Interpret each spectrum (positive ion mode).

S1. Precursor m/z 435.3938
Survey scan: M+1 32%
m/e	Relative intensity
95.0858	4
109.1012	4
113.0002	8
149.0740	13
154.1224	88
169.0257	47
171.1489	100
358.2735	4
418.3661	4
The ion is C27H51N2O2+. Observed at 2.6 min. CE 25.

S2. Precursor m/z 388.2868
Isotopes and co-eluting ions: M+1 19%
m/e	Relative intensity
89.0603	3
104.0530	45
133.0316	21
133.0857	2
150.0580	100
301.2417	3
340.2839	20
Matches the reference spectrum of Met-C16:0. Formula C21H41NO3S, ion [M+H]+, structure CCCCCCCCCCCCCCCC(=O)NC(CCSC)C(=O)O. Chain, branch and double-bond positions are not determined. Observed at 2.9 min. CE 25.

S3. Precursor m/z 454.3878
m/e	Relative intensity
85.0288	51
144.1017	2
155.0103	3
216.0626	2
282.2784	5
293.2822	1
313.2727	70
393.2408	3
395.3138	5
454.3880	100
Fragments are those of a acylcarnitine. Mass fits CAR 20:1, C27H51NO4, as [M+H]+. Observed at 2.8 min. CE 25.

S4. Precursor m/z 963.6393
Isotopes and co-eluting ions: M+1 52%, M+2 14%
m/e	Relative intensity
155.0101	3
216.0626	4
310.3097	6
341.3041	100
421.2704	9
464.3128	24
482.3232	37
The ion is C46H97N2O14P2+. Observed at 2.9 min. CE 25.

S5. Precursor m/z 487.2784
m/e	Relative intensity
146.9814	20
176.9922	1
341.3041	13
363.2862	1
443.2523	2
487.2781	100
Likely formula C23H45O7P ([M+Na]+, ion C23H45NaO7P+). Observed at 2.8 min. CE 25.
Ranked candidates for C23H45O7P [M+Na]+: CCCCCCCCCCCCCCCCCC(=O)OCC(O)COP1(=O)OCCO1 (in silico): 19% | something else: 81%

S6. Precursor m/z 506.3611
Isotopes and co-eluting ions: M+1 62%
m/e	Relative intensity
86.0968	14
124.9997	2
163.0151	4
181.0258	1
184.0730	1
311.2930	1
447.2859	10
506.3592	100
The ion is C26H53NO6P+. Observed at 2.7 min. CE 25.

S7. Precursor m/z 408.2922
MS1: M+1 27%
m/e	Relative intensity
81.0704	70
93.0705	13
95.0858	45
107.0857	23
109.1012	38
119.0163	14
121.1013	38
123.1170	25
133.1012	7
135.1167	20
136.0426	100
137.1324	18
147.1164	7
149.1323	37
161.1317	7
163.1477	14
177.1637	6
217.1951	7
Likely formula C24H41NO2S ([M+H]+, ion C24H42NO2S+). Observed at 2.6 min. CE 25.
Ranked candidates for C24H41NO2S [M+H]+: COC(=O)C(N)CSCC=C(C)CCC=C(C)CCC=C(C)CCC=C(C)C: 33% | COC(=O)C(CS)NCC=C(C)CCC=C(C)CCC=C(C)CCC=C(C)C: 5% | COC(=O)C(N)CSC(C=C(C)CCC=C(C)C)CC=C(C)CCC=C(C)C: 3% | something else: 59%

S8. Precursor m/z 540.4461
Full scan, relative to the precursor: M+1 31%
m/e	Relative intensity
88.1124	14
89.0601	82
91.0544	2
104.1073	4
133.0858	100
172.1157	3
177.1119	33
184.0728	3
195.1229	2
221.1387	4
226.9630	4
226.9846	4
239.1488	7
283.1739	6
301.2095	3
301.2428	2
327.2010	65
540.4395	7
Likely formula C28H58O8 ([M+NH4]+, ion C28H62NO8+). Observed at 2.6 min. CE 25.
Ranked candidates for C28H58O8 [M+NH4]+: CCCCCCCCCCCCCCOCCOCCOCCOCCOCCOCCOCCO: 53% | something else: 47%

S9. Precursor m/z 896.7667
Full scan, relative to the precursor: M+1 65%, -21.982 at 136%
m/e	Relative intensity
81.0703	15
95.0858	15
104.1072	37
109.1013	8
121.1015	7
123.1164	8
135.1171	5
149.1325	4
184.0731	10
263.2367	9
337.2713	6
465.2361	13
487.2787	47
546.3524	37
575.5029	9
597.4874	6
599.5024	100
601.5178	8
The ion is C57H102NO6+. Likely class: Glycerolipids. Observed at 2.9 min. CE 25.

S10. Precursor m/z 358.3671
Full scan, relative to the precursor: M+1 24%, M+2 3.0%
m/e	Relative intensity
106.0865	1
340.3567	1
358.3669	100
The ion is C22H48NO2+. Observed at 2.6 min. CE 25.

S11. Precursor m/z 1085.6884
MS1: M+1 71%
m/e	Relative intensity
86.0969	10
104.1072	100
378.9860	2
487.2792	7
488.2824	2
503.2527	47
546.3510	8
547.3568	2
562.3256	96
The ion is C52H108KN2O14P2+. Another ion of the same compound would help confirm this. Observed at 2.7 min. CE 25.

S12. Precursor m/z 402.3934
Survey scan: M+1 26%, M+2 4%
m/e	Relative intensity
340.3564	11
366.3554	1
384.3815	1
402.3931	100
The ion is C24H52NO3+. Observed at 2.6 min. CE 25.

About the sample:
Species: Mus musculus
Mass spectrometer: Thermo Q Exactive Plus Orbitrap
Study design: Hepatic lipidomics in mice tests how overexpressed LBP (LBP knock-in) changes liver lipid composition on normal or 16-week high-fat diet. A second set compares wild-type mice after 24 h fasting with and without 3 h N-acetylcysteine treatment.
This injection: material: liver; genotype: wild type; time: 3 h NAC; treatment: 24 h fasting then N-acetylcysteine; method: positive mode, reversed phase C18
Data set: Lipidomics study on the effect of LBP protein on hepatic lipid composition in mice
